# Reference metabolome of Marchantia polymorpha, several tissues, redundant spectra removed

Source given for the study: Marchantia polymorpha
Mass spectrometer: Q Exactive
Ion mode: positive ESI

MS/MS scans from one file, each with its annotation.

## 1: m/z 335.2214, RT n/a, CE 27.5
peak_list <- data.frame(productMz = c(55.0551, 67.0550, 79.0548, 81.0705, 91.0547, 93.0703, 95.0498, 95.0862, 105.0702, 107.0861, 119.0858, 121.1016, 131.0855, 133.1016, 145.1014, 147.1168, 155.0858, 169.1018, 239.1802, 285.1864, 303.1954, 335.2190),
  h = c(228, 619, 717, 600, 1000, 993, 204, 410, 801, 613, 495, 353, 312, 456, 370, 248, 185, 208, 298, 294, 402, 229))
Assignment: Ion C20H31O4+, likely [M+H]+ of C20H30O4; structure open.
Assigned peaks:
- 55.0551 = C4H7+
- 67.0550 = C5H7+
- 79.0548 = C6H7+
- 81.0705 = C6H9+
- 91.0547 = C7H7+
- 93.0703 = C7H9+
- 95.0498 = C6H7O+
- 95.0862 = C7H11+
- 105.0702 = C8H9+
- 107.0861 = C8H11+
- 119.0858 = C9H11+
- 121.1016 = C9H13+
- 131.0855 = C10H11+
- 133.1016 = C10H13+
- 145.1014 = C11H13+
- 147.1168 = C11H15+
- 155.0858 = C12H11+
- 169.1018 = C13H13+
- 239.1802 = C18H23+ loss of C2H8O4
- 285.1864 = C19H25O2+ loss of CH6O2
- 303.1954 = C19H27O3+ loss of CH4O
- 335.2190 = precursor

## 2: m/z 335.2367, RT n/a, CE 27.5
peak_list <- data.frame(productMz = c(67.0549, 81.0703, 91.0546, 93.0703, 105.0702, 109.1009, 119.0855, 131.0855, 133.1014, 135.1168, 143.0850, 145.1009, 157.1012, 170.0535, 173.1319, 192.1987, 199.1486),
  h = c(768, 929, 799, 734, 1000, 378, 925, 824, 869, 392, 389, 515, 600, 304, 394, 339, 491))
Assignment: Best ion formula, uncertain: C24H31O+.
Assigned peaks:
- 67.0549 = C5H7+
- 81.0703 = C6H9+
- 91.0546 = C7H7+
- 93.0703 = C7H9+
- 105.0702 = C8H9+
- 109.1009 = C8H13+
- 119.0855 = C9H11+
- 131.0855 = C10H11+
- 133.1014 = C10H13+
- 135.1168 = C10H15+
- 143.0850 = C11H11+
- 145.1009 = C11H13+
- 157.1012 = C12H13+
- 199.1486 = C15H19+

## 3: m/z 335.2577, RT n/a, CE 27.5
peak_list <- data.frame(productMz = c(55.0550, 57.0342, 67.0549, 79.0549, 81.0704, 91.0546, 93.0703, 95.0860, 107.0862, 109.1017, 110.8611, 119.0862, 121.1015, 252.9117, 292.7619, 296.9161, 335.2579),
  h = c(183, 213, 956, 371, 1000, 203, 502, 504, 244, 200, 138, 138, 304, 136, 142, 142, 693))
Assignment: Composition C21H35O3+; not identified further.
Assigned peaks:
- 55.0550 = C4H7+
- 57.0342 = C3H5O+
- 67.0549 = C5H7+
- 79.0549 = C6H7+
- 81.0704 = C6H9+
- 91.0546 = C7H7+
- 93.0703 = C7H9+
- 95.0860 = C7H11+
- 107.0862 = C8H11+
- 109.1017 = C8H13+
- 119.0862 = C9H11+
- 121.1015 = C9H13+
- 335.2579 = precursor

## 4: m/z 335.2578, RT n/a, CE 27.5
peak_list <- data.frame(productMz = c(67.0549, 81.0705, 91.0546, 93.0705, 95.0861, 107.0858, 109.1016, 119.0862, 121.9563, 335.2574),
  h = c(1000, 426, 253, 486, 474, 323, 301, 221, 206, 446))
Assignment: Composition C21H35O3+; not identified further.
Assigned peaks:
- 67.0549 = C5H7+
- 81.0705 = C6H9+
- 91.0546 = C7H7+
- 93.0705 = C7H9+
- 95.0861 = C7H11+
- 107.0858 = C8H11+
- 109.1016 = C8H13+
- 119.0862 = C9H11+
- 335.2574 = precursor

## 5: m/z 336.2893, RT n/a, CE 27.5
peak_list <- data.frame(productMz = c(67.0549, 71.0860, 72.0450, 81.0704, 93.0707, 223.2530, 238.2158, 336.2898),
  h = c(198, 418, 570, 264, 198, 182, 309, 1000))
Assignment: Composition C21H38NO2+; not identified further.
Assigned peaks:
- 67.0549 = C5H7+
- 71.0860 = C5H11+
- 72.0450 = C3H6NO+
- 81.0704 = C6H9+
- 93.0707 = C7H9+
- 336.2898 = precursor

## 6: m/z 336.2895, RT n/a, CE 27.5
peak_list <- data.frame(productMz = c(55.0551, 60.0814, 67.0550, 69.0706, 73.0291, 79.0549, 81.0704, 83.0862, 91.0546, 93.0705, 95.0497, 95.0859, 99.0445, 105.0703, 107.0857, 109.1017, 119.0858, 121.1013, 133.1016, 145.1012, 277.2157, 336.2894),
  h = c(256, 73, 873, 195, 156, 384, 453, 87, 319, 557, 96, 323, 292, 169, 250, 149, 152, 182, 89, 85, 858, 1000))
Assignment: Ion C21H38NO2+, likely [M]+ of C21H38NO2; structure open.
Assigned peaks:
- 55.0551 = C4H7+
- 60.0814 = C3H10N+
- 67.0550 = C5H7+
- 69.0706 = C5H9+
- 73.0291 = C3H5O2+
- 79.0549 = C6H7+
- 81.0704 = C6H9+
- 83.0862 = C6H11+
- 91.0546 = C7H7+
- 93.0705 = C7H9+
- 95.0497 = C6H7O+
- 95.0859 = C7H11+
- 99.0445 = C5H7O2+
- 105.0703 = C8H9+
- 107.0857 = C8H11+
- 109.1017 = C8H13+
- 119.0858 = C9H11+
- 121.1013 = C9H13+
- 133.1016 = C10H13+
- 145.1012 = C11H13+
- 336.2894 = precursor

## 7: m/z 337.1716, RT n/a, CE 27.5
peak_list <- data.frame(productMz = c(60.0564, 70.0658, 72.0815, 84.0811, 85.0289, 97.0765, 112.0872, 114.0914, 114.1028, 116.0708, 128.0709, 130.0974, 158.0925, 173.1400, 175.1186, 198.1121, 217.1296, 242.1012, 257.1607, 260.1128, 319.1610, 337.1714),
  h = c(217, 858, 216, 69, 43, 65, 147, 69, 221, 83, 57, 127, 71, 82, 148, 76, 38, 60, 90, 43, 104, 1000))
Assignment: Ion C12H25N4O7+, likely [M+H]+ of C12H24N4O7; structure open.
Ranked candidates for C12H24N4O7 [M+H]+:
- 0.22 N2-Fructopyranosylarginine, N=C(N)NCCCC(NCC1(O)OCC(O)C(O)C1O)C(=O)O
- 0.09 NC(N)=NCCCC(NCC(=O)C(O)C(O)C(O)CO)C(=O)O
- 0.05 NC(N)=NCCCC(NC1C(O)OC(CO)C(O)C1O)C(=O)O
- 0.64 none of these
Assigned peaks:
- 70.0658 = C4H8N+
- 72.0815 = C4H10N+
- 84.0811 = C5H10N+
- 85.0289 = C4H5O2+
- 97.0765 = C5H9N2+
- 112.0872 = C5H10N3+
- 114.0914 = C6H12NO+
- 114.1028 = C5H12N3+
- 116.0708 = C5H10NO2+
- 128.0709 = C6H10NO2+
- 130.0974 = C5H12N3O+
- 158.0925 = C6H12N3O2+
- 173.1400 = C7H17N4O+
- 175.1186 = C6H15N4O2+
- 217.1296 = C8H17N4O3+
- 257.1607 = C11H21N4O3+ loss of CH4O4
- 260.1128 = C11H18NO6+ loss of CH7N3O
- 319.1610 = C12H23N4O6+ loss of H2O
- 337.1714 = precursor

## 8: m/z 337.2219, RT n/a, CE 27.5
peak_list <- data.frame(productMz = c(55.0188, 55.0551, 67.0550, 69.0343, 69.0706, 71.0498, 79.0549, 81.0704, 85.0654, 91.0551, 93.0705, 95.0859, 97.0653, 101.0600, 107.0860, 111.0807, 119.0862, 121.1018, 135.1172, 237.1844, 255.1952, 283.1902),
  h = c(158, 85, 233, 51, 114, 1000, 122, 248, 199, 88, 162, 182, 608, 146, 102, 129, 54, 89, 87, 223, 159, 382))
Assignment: Ion C16H33O7+, likely [M+H]+ of C16H32O7; structure open.
Assigned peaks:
- 55.0188 = C3H3O+
- 55.0551 = C4H7+
- 67.0550 = C5H7+
- 69.0343 = C4H5O+
- 69.0706 = C5H9+
- 71.0498 = C4H7O+
- 79.0549 = C6H7+
- 81.0704 = C6H9+
- 85.0654 = C5H9O+
- 91.0551 = C7H7+
- 93.0705 = C7H9+
- 95.0859 = C7H11+
- 97.0653 = C6H9O+
- 101.0600 = C5H9O2+
- 107.0860 = C8H11+
- 111.0807 = C7H11O+
- 119.0862 = C9H11+
- 121.1018 = C9H13+
- 135.1172 = C10H15+
- 255.1952 = C15H27O3+ loss of CH6O4
- 283.1902 = C16H27O4+ loss of 3 H2O

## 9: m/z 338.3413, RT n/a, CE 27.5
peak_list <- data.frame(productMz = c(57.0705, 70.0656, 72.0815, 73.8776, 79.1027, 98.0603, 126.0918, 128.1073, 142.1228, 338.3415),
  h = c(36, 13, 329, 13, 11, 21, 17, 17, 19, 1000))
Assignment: Ion C22H44NO+, likely [M+H]+ of C22H43NO; structure open.
Assigned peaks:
- 57.0705 = C4H9+
- 72.0815 = C4H10N+
- 98.0603 = C5H8NO+
- 126.0918 = C7H12NO+
- 128.1073 = C7H14NO+
- 142.1228 = C8H16NO+
- 338.3415 = precursor

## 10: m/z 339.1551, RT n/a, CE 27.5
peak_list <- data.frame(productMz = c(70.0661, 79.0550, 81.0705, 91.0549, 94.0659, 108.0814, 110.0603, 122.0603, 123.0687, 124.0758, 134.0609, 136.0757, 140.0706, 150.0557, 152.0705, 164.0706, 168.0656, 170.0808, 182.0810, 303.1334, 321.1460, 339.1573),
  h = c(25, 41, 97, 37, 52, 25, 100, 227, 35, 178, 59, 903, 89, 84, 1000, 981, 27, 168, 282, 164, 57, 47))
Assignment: Composition C16H23N2O6+; not identified further.
Assigned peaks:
- 79.0550 = C6H7+
- 81.0705 = C6H9+
- 94.0659 = C6H8N+
- 110.0603 = C6H8NO+
- 122.0603 = C7H8NO+
- 124.0758 = C7H10NO+
- 134.0609 = C8H8NO+
- 136.0757 = C8H10NO+
- 140.0706 = C7H10NO2+
- 150.0557 = C8H8NO2+
- 152.0705 = C8H10NO2+
- 164.0706 = C9H10NO2+
- 170.0808 = C8H12NO3+
- 182.0810 = C9H12NO3+
- 321.1460 = C16H21N2O5+ loss of H2O
- 339.1573 = precursor

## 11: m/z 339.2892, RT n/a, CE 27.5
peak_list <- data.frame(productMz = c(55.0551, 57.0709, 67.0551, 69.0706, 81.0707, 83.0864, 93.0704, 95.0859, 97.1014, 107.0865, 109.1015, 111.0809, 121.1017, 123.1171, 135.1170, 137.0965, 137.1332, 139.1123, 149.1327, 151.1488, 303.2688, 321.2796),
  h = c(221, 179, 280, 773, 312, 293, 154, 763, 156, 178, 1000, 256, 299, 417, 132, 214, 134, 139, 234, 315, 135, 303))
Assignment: Composition C21H39O3+; not identified further.
Assigned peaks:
- 55.0551 = C4H7+
- 57.0709 = C4H9+
- 67.0551 = C5H7+
- 69.0706 = C5H9+
- 81.0707 = C6H9+
- 83.0864 = C6H11+
- 93.0704 = C7H9+
- 95.0859 = C7H11+
- 97.1014 = C7H13+
- 107.0865 = C8H11+
- 109.1015 = C8H13+
- 111.0809 = C7H11O+
- 121.1017 = C9H13+
- 123.1171 = C9H15+
- 135.1170 = C10H15+
- 137.0965 = C9H13O+
- 137.1332 = C10H17+
- 139.1123 = C9H15O+
- 149.1327 = C11H17+
- 151.1488 = C11H19+
- 303.2688 = C21H35O+ loss of 2 H2O
- 321.2796 = C21H37O2+ loss of H2O

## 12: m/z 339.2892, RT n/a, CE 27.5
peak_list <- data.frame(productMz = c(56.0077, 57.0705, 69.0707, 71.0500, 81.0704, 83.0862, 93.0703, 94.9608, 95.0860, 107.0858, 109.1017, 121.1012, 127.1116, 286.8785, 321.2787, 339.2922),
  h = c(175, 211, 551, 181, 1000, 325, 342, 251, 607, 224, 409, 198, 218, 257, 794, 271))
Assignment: Composition C21H39O3+; not identified further.
Assigned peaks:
- 57.0705 = C4H9+
- 69.0707 = C5H9+
- 71.0500 = C4H7O+
- 81.0704 = C6H9+
- 83.0862 = C6H11+
- 93.0703 = C7H9+
- 95.0860 = C7H11+
- 107.0858 = C8H11+
- 109.1017 = C8H13+
- 121.1012 = C9H13+
- 127.1116 = C8H15O+
- 321.2787 = C21H37O2+ loss of H2O
- 339.2922 = precursor

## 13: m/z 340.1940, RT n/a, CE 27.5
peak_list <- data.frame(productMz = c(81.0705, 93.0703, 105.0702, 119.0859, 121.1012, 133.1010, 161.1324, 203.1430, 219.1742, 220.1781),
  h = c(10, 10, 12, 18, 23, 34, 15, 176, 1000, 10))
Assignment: Composition C18H30NO3S+; not identified further.
Assigned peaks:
- 203.1430 = C14H19O+
- 219.1742 = C15H23O+

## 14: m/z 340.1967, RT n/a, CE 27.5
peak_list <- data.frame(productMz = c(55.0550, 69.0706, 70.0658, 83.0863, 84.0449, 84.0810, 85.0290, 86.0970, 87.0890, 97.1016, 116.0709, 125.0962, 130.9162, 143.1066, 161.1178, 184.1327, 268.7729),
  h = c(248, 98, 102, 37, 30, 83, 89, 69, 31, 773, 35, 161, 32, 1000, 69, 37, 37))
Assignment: Composition C14H30NO8+; not identified further.
Assigned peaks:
- 55.0550 = C4H7+
- 69.0706 = C5H9+
- 85.0290 = C4H5O2+
- 97.1016 = C7H13+
- 125.0962 = C8H13O+
- 143.1066 = C8H15O2+
- 161.1178 = C8H17O3+

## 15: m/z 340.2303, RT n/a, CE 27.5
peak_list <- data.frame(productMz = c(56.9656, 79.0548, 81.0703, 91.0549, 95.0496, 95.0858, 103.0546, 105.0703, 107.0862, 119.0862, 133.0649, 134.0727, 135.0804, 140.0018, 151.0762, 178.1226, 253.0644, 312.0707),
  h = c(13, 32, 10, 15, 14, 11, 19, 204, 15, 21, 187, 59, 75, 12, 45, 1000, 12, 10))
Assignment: Ion C19H34NO2S+, likely [M+H]+ of C19H33NO2S; structure open.
Assigned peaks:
- 105.0703 = C8H9+
- 133.0649 = C9H9O+
- 135.0804 = C9H11O+
- 151.0762 = C9H11O2+
- 178.1226 = C11H16NO+

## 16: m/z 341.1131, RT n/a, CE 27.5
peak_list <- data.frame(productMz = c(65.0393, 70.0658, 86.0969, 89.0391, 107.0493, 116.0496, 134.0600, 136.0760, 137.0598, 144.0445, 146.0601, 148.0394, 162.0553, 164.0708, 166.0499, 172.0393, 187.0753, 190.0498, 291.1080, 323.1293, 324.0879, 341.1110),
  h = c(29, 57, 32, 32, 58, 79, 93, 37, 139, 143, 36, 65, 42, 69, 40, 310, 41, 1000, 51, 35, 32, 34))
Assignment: Ion C18H17N2O5+, likely [M+H]+ of C18H16N2O5; structure open.
Assigned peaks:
- 70.0658 = C4H8N+
- 107.0493 = C7H7O+
- 116.0496 = C8H6N+
- 134.0600 = C8H8NO+
- 137.0598 = C8H9O2+
- 144.0445 = C9H6NO+
- 148.0394 = C8H6NO2+
- 162.0553 = C9H8NO2+
- 164.0708 = C9H10NO2+
- 166.0499 = C8H8NO3+
- 172.0393 = C10H6NO2+
- 187.0753 = C12H11O2+
- 190.0498 = C10H8NO3+
- 341.1110 = precursor

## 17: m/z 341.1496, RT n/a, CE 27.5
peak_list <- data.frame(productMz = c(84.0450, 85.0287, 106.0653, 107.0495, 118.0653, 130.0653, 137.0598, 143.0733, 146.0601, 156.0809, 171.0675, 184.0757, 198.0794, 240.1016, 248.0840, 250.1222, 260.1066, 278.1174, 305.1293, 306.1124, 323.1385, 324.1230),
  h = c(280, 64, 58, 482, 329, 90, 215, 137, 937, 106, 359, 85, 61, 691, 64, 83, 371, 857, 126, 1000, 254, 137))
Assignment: Composition C19H21N2O4+; not identified further.
Assigned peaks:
- 84.0450 = C4H6NO+
- 85.0287 = C4H5O2+
- 106.0653 = C7H8N+
- 107.0495 = C7H7O+
- 118.0653 = C8H8N+
- 130.0653 = C9H8N+
- 137.0598 = C8H9O2+
- 143.0733 = C10H9N+•
- 146.0601 = C9H8NO+
- 156.0809 = C11H10N+
- 171.0675 = C11H9NO+•
- 184.0757 = C12H10NO+
- 240.1016 = C15H14NO2+
- 278.1174 = C18H16NO2+ loss of CH5NO2
- 305.1293 = C19H17N2O2+ loss of 2 H2O
- 306.1124 = C19H16NO3+ loss of H2O + NH3
- 324.1230 = C19H18NO4+ loss of NH3

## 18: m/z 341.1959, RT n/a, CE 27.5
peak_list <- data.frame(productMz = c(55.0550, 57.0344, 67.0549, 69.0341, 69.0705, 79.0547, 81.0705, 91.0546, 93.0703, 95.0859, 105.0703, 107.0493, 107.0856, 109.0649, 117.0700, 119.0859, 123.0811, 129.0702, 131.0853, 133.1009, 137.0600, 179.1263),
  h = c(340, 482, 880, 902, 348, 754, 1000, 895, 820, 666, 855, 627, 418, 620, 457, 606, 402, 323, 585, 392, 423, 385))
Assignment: Composition C18H29O6+; not identified further.
Assigned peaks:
- 55.0550 = C4H7+
- 57.0344 = C3H5O+
- 67.0549 = C5H7+
- 69.0341 = C4H5O+
- 69.0705 = C5H9+
- 79.0547 = C6H7+
- 81.0705 = C6H9+
- 91.0546 = C7H7+
- 93.0703 = C7H9+
- 95.0859 = C7H11+
- 105.0703 = C8H9+
- 107.0493 = C7H7O+
- 107.0856 = C8H11+
- 109.0649 = C7H9O+
- 117.0700 = C9H9+
- 119.0859 = C9H11+
- 123.0811 = C8H11O+
- 129.0702 = C10H9+
- 131.0853 = C10H11+
- 133.1009 = C10H13+
- 137.0600 = C8H9O2+

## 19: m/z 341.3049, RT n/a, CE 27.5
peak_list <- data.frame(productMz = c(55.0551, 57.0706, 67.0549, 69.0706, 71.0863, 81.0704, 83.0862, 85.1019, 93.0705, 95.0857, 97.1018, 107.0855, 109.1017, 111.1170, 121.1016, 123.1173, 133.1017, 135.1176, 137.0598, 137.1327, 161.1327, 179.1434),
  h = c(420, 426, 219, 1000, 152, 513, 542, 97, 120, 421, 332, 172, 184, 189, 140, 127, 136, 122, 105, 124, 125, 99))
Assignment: Composition C21H41O3+; not identified further.
Assigned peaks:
- 55.0551 = C4H7+
- 57.0706 = C4H9+
- 67.0549 = C5H7+
- 69.0706 = C5H9+
- 71.0863 = C5H11+
- 81.0704 = C6H9+
- 83.0862 = C6H11+
- 85.1019 = C6H13+
- 93.0705 = C7H9+
- 95.0857 = C7H11+
- 97.1018 = C7H13+
- 107.0855 = C8H11+
- 109.1017 = C8H13+
- 111.1170 = C8H15+
- 121.1016 = C9H13+
- 123.1173 = C9H15+
- 133.1017 = C10H13+
- 135.1176 = C10H15+
- 137.1327 = C10H17+
- 161.1327 = C12H17+
- 179.1434 = C12H19O+

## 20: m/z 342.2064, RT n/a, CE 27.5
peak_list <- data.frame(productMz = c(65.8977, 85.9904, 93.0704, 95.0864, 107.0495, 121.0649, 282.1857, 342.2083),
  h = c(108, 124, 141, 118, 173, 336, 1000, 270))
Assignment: Composition C21H28NO3+; not identified further.
Assigned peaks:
- 93.0704 = C7H9+
- 95.0864 = C7H11+
- 107.0495 = C7H7O+
- 121.0649 = C8H9O+
- 282.1857 = C19H24NO+ loss of C2H4O2
- 342.2083 = precursor

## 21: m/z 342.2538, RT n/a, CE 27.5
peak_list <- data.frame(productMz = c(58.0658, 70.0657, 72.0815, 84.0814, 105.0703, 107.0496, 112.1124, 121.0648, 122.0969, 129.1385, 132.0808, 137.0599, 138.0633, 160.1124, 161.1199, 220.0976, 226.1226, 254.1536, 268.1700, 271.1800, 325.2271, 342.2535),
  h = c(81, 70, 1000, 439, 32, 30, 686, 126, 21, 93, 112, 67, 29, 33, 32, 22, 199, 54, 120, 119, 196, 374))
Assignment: Ion C21H32N3O+, likely [M+H]+ of C21H31N3O; structure open.
Assigned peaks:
- 58.0658 = C3H8N+
- 70.0657 = C4H8N+
- 72.0815 = C4H10N+
- 84.0814 = C5H10N+
- 112.1124 = C7H14N+
- 121.0648 = C8H9O+
- 129.1385 = C7H17N2+
- 132.0808 = C9H10N+
- 226.1226 = C15H16NO+
- 254.1536 = C17H20NO+ loss of C4H12N2
- 268.1700 = C18H22NO+ loss of C3H10N2
- 342.2535 = precursor

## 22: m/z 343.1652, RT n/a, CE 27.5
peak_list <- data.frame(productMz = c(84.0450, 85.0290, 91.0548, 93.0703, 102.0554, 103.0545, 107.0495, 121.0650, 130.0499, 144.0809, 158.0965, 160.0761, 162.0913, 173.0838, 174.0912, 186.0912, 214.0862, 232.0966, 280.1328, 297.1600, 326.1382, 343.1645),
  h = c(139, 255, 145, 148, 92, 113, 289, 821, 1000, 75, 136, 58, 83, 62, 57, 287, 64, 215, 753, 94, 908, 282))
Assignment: Ion C19H23N2O4+, likely [M+H]+ of C19H22N2O4; structure open.
Assigned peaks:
- 84.0450 = C4H6NO+
- 85.0290 = C4H5O2+
- 91.0548 = C7H7+
- 93.0703 = C7H9+
- 102.0554 = C4H8NO2+
- 103.0545 = C8H7+
- 107.0495 = C7H7O+
- 121.0650 = C8H9O+
- 130.0499 = C5H8NO3+
- 144.0809 = C10H10N+
- 158.0965 = C11H12N+
- 160.0761 = C10H10NO+
- 162.0913 = C10H12NO+
- 174.0912 = C11H12NO+
- 186.0912 = C12H12NO+
- 214.0862 = C13H12NO2+
- 232.0966 = C13H14NO3+
- 297.1600 = C18H21N2O2+ loss of CH2O2
- 343.1645 = precursor

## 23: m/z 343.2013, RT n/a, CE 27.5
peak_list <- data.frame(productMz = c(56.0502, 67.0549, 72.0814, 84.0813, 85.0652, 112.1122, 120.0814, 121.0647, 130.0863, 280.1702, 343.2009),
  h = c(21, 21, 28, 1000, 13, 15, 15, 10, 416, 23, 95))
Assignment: Ion C20H27N2O3+, likely [M+H]+ of C20H26N2O3; structure open.
Assigned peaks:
- 84.0813 = C5H10N+
- 130.0863 = C6H12NO2+
- 343.2009 = precursor

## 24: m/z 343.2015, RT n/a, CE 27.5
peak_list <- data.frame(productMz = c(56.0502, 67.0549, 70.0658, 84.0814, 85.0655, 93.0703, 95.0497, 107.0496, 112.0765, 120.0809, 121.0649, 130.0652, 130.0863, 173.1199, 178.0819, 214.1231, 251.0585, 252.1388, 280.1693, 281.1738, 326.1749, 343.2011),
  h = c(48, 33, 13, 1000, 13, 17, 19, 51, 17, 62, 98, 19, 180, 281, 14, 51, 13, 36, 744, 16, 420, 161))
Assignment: Ion C20H27N2O3+, likely [M+H]+ of C20H26N2O3; structure open.
Assigned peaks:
- 56.0502 = C3H6N+
- 84.0814 = C5H10N+
- 107.0496 = C7H7O+
- 120.0809 = C8H10N+
- 121.0649 = C8H9O+
- 130.0863 = C6H12NO2+
- 173.1199 = C12H15N+•
- 214.1231 = C14H16NO+
- 326.1749 = C20H24NO3+ loss of NH3
- 343.2011 = precursor

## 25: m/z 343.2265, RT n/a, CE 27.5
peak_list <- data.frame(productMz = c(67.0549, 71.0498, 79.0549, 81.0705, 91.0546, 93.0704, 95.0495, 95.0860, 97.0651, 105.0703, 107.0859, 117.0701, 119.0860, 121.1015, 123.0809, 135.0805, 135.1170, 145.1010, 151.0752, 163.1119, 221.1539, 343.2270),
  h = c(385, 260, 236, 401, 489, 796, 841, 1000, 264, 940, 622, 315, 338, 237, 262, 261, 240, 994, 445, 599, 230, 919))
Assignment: Composition C22H31O3+; not identified further.
Assigned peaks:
- 67.0549 = C5H7+
- 71.0498 = C4H7O+
- 79.0549 = C6H7+
- 81.0705 = C6H9+
- 91.0546 = C7H7+
- 93.0704 = C7H9+
- 95.0495 = C6H7O+
- 95.0860 = C7H11+
- 97.0651 = C6H9O+
- 105.0703 = C8H9+
- 107.0859 = C8H11+
- 117.0701 = C9H9+
- 119.0860 = C9H11+
- 121.1015 = C9H13+
- 123.0809 = C8H11O+
- 135.0805 = C9H11O+
- 135.1170 = C10H15+
- 145.1010 = C11H13+
- 151.0752 = C9H11O2+
- 163.1119 = C11H15O+
- 221.1539 = C14H21O2+
- 343.2270 = precursor
